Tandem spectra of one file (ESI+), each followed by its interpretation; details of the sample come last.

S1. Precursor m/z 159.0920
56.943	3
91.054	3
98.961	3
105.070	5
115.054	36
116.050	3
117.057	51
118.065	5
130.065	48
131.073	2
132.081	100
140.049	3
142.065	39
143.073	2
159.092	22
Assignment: C10H11N2+; most likely C10H10N2 as [M+H]+. No structure assigned. Likely class: Indoles and derivatives. Estimated probability 0.94.
Fragment ions: 159.092: precursor; 142.065: C10H8N+ (NH3 lost); 132.081: C9H10N+ (HCN lost); 130.065: C9H8N+ (CH3N lost); 118.065: C8H8N+ (C2H3N lost); 117.057: C8H7N+•; 115.054: C9H7+ (CH4N2 lost); 105.070: C8H9+ (C2H2N2 lost)
Ranked candidates for C10H10N2 [M+H]+: 1,2,3,4-tetrahydropyrrolo[2,3-b]indole, c1ccc2c3c([nH]c2c1)NCC3, p=39%; 3-(aziridin-2-yl)-1H-indole, c1ccc2c(C3CN3)c[nH]c2c1, p=10%; 2-(1H-indol-3-yl)ethanimine, N=CCc1c[nH]c2ccccc12, p=6%; other, p=45%

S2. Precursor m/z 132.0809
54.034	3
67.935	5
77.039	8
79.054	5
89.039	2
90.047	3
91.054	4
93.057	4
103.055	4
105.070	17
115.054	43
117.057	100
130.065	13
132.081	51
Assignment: The ion is C9H10N+. May be an in-source fragment. Estimated probability 1.00.
Fragment ions: 132.081: precursor; 117.057: C8H7N+•; 115.054: C9H7+ (NH3 lost); 105.070: C8H9+ (HCN lost); 103.055: C8H7+ (CH3N lost); 79.054: C6H7+ (C3H3N lost); 77.039: C6H5+ (C3H5N lost)

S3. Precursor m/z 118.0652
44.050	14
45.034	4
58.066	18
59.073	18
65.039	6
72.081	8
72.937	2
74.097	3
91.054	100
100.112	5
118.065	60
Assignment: The ion is C8H8N+. Likely class: Indoles and derivatives. Estimated probability 1.00.
Fragment ions: 118.065: precursor; 91.054: C7H7+ (HCN lost); 65.039: C5H5+ (C3H3N lost)

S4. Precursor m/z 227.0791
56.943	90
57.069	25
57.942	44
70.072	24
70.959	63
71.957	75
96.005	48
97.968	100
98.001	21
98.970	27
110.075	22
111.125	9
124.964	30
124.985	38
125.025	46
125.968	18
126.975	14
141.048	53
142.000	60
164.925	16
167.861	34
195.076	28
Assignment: Not annotated.

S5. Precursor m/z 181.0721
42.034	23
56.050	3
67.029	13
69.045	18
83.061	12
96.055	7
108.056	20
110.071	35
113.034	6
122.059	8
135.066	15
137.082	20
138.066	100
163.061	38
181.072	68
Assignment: [M+H]+, C7H8N4O2, Cn1cnc2c1c(=O)[nH]c(=O)n2C, Theobromine [level 2]. Compound class: Organoheterocyclic compounds > Imidazopyrimidines.
Fragment ions: 181.072: precursor; 163.061: C7H7N4O+ (H2O lost); 138.066: C6H8N3O+ (HNCO lost); 137.082: C6H9N4+ (CO2 lost); 135.066: C6H7N4+ (CH2O2 lost); 113.034: C4H5N2O2+ (C3H4N2 lost); 110.071: C5H8N3+ (C2HNO2 lost); 108.056: C5H6N3+ (C2H3NO2 lost); 96.055: C4H6N3+ (C3H3NO2 lost); 83.061: C4H7N2+ (C3H2N2O2 lost); 69.045: C3H5N2+; 67.029: C3H3N2+; 56.050: C3H6N+; 42.034: C2H4N+

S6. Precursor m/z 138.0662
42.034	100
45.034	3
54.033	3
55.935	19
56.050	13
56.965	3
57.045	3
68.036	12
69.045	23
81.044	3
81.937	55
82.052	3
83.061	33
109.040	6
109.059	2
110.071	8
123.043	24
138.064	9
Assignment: The ion is C6H8N3O+. May be an in-source fragment. Estimated probability 1.00.
Fragment ions: 123.043: C5H5N3O+•; 110.071: C5H8N3+ (CO lost); 109.040: C5H5N2O+ (CH3N lost); 83.061: C4H7N2+ (C2HNO lost); 69.045: C3H5N2+ (C3H3NO lost); 56.050: C3H6N+ (C3H2N2O lost); 42.034: C2H4N+ (C4H4N2O lost)

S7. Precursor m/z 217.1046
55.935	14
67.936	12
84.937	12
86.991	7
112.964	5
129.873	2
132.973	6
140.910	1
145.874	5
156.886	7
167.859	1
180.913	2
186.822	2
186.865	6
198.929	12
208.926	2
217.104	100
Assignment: Not annotated.

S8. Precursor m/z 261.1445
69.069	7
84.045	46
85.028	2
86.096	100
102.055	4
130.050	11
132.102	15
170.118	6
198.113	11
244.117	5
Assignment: [M+H]+ of gamma-Glutamylleucine (C11H20N2O5); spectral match. CC(C)CC(NC(=O)CCC(N)C(=O)O)C(=O)O Isomers are not excluded.
Fragment ions: 198.113: C10H16NO3+ (CH5NO2 lost); 170.118: C9H16NO2+ (C2H5NO3 lost); 132.102: C6H14NO2+; 130.050: C5H8NO3+; 86.096: C5H12N+; 84.045: C4H6NO+; 69.069: C5H9+

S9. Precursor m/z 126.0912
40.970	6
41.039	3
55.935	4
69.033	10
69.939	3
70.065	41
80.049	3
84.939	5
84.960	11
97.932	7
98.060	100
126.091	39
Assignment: The ion is C7H12NO+. May be an in-source fragment. Estimated probability 1.00.
Fragment ions: 126.091: precursor; 98.060: C5H8NO+ (C2H4 lost); 70.065: C4H8N+ (C3H4O lost); 69.033: C4H5O+ (C3H7N lost)

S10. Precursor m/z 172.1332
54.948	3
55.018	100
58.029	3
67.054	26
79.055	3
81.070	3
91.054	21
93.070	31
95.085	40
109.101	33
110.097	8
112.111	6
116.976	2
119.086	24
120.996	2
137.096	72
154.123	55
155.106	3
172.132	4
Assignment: gabapentin, C9H17NO2, [M+H]+, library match (level 2). SMILES OC(=O)CC1(CN)CCCCC1.
Fragment ions: 172.132: precursor; 155.106: C9H15O2+ (NH3 lost); 154.123: C9H16NO+ (H2O lost); 137.096: C9H13O+ (H2O + NH3 lost); 119.086: C9H11+ (2 H2O + NH3 lost); 110.097: C7H12N+ (C2H6O2 lost); 109.101: C8H13+ (CH5NO2 lost); 95.085: C7H11+ (C2H7NO2 lost); 93.070: C7H9+ (C2H9NO2 lost); 91.054: C7H7+ (C2H11NO2 lost); 81.070: C6H9+ (C3H9NO2 lost); 79.055: C6H7+ (C3H11NO2 lost); 67.054: C5H7+; 55.018: C3H3O+

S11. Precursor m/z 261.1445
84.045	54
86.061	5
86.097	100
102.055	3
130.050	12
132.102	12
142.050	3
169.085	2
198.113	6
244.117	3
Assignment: Putatively gamma-Glutamylleucine (C11H20N2O5, [M+H]+): CC(C)CC(NC(=O)CCC(N)C(=O)O)C(=O)O A positional isomer or stereoisomer could give the same spectrum. Belongs to Carboxylic acids and derivatives.
Fragment ions: 244.117: C11H18NO5+ (NH3 lost); 198.113: C10H16NO3+ (CH5NO2 lost); 169.085: C9H13O3+ (C2H8N2O2 lost); 142.050: C6H8NO3+; 132.102: C6H14NO2+; 130.050: C5H8NO3+; 102.055: C4H8NO2+; 86.097: C5H12N+; 86.061: C4H8NO+; 84.045: C4H6NO+

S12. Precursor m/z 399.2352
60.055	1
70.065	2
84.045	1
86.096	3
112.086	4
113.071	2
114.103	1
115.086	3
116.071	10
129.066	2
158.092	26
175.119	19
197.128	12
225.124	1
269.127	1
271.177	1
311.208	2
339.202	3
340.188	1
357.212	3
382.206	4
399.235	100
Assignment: C17H31N6O5+; most likely C17H30N6O5 as [M+H]+. No structure assigned. Estimated probability 0.99.
Fragment ions: 399.235: precursor; 339.202: C16H27N4O4+ (CH4N2O lost); 311.208: C15H27N4O3+ (C2H4N2O2 lost); 197.128: C10H17N2O2+; 175.119: C6H15N4O2+; 158.092: C6H12N3O2+; 129.066: C5H9N2O2+; 116.071: C5H10NO2+; 115.086: C5H11N2O+; 113.071: C5H9N2O+; 112.086: C5H10N3+; 86.096: C5H12N+; 70.065: C4H8N+
Ranked candidates for C17H30N6O5 [M+H]+: CC(C)CC(NC(=O)C1CCC(=O)N1)C(=O)NC(CCCN=C(N)N)C(=O)O, p=45%; Pyroglutamylisoleucylarginine, CCC(C)C(NC(=O)C1CCC(=O)N1)C(=O)NC(CCCN=C(N)N)C(=O)O, p=12%; other, p=43%

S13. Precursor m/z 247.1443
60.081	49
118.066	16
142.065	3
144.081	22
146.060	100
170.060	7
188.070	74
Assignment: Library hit: Hypaphorine; C14H18N2O2; [M+H]+; [nH]1cc(CC(C(=O)[O-])[N+](C)(C)C)c2ccccc12.
Fragment ions: 188.070: C11H10NO2+ (C3H9N lost); 170.060: C11H8NO+ (C3H11NO lost); 146.060: C9H8NO+; 144.081: C10H10N+; 118.066: C8H8N+ (piece *c1c[nH]c2ccccc12); 60.081: C3H10N+ protonated trimethylamine

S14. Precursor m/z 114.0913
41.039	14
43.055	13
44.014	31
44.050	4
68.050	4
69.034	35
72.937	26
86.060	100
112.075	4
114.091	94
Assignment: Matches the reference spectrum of 1-Ethyl-2-pyrrolidinone. Formula C6H11NO, ion [M+H]+, structure CCN1CCCC1=O.
Fragment ions: 114.091: precursor; 86.060: C4H8NO+ (C2H4 lost); 69.034: C4H5O+ (C2H7N lost); 68.050: C4H6N+ (C2H6O lost); 44.014: CH2NO+ (C5H10 lost); 43.055: C3H7+ (C3H5NO lost); 41.039: C3H5+ (C3H7NO lost)

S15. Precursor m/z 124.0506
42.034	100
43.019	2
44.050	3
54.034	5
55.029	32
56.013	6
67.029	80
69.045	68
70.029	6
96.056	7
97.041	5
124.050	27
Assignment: C5H6N3O+; most likely C5H5N3O as [M+H]+. No structure assigned. Estimated probability 0.99.
Fragment ions: 124.050: precursor; 96.056: C4H6N3+ (CO lost); 70.029: C3H4NO+ (C2H2N2 lost); 69.045: C3H5N2+ (C2HNO lost); 67.029: C3H3N2+ (C2H3NO lost); 56.013: C2H2NO+ (C3H4N2 lost); 55.029: C2H3N2+ (C3H3NO lost); 54.034: C3H4N+ (C2H2N2O lost); 42.034: C2H4N+ (C3H2N2O lost)

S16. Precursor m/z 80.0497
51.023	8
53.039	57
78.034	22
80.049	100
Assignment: The ion is C5H6N+. Likely class: Pyridines and derivatives. Estimated probability 1.00.
Fragment ions: 80.049: precursor; 53.039: C4H5+ (HCN lost); 51.023: C4H3+ (CH3N lost)

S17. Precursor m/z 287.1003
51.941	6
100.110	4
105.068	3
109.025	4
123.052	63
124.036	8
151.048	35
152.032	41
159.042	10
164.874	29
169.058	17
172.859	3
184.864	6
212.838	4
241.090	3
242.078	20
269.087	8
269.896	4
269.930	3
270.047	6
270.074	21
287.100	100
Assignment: Best structure, with high confidence: Phenylacetylglutamine, NC(=O)CCC(NC(=O)Cc1ccccc1)C(=O)O (C13H16N2O4, [M+Na]+). Likely class: Carboxylic acids and derivatives. Estimated probability 0.90.
Fragment ions: 287.100: precursor; 270.074: C13H13NNaO4+ (NH3 lost); 242.078: C12H13NNaO3+ (CH3NO lost); 169.058: C5H10N2NaO3+; 159.042: C8H8NaO2+; 152.032: C5H7NNaO3+; 151.048: C5H8N2NaO2+; 124.036: C4H7NNaO2+; 123.052: C4H8N2NaO+
Ranked candidates for C13H16N2O4 [M+Na]+: Phenylacetylglutamine, NC(=O)CCC(NC(=O)Cc1ccccc1)C(=O)O, p=90%; other, p=10%

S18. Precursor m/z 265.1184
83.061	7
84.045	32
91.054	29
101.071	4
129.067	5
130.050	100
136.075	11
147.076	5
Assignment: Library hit: Phenylacetylglutamine; C13H16N2O4; [M+H]+; NC(=O)CCC(NC(=O)Cc1ccccc1)C(=O)O. (Organic acids and derivatives / Carboxylic acids and derivatives).
Fragment ions: 147.076: C5H11N2O3+ (piece *NC(CCC(N)=O)C(=O)O); 136.075: C8H10NO+ (piece *NC(=O)Cc1ccccc1); 130.050: C5H8NO3+ (piece *C(CCC(N)=O)C(=O)O); 101.071: C4H9N2O+; 91.054: C7H7+ benzyl/tropylium; 84.045: C4H6NO+; 83.061: C4H7N2+

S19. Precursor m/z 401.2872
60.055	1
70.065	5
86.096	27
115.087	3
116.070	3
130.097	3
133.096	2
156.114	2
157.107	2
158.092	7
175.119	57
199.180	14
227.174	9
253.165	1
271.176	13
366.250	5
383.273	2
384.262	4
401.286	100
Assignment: [M+H]+ of C18H36N6O4: isoleucylleucylarginine, CCC(C)C(N)C(=O)NC(CC(C)C)C(=O)NC(CCCN=C(N)N)C(=O)O, or an isomer much like it. Estimated probability 0.95.
Fragment ions: 401.286: precursor; 366.250: C18H32N5O3+ (H2O + NH3 lost); 271.176: C12H23N4O3+; 227.174: C12H23N2O2+; 199.180: C11H23N2O+; 175.119: C6H15N4O2+; 158.092: C6H12N3O2+; 130.097: C5H12N3O+; 116.070: C5H10NO2+; 115.087: C5H11N2O+; 86.096: C5H12N+; 70.065: C4H8N+
Ranked candidates for C18H36N6O4 [M+H]+: leucylleucylarginine, CC(C)CC(N)C(=O)NC(CC(C)C)C(=O)NC(CCCN=C(N)N)C(=O)O, p=30%; isoleucylleucylarginine, CCC(C)C(N)C(=O)NC(CC(C)C)C(=O)NC(CCCN=C(N)N)C(=O)O, p=4%; leucylisoleucylarginine, CCC(C)C(NC(=O)C(N)CC(C)C)C(=O)NC(CCCN=C(N)N)C(=O)O, p=3%; other, p=63%

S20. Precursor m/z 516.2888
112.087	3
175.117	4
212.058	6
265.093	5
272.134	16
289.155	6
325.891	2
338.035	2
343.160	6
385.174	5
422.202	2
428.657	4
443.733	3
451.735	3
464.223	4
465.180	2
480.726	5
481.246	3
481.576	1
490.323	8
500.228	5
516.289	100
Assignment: No confident match or formula.

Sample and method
Source: Homo sapiens
Instrument: 6545 Q-TOF LC/MS
Sample metadata: dose: 05 uL injection
Title: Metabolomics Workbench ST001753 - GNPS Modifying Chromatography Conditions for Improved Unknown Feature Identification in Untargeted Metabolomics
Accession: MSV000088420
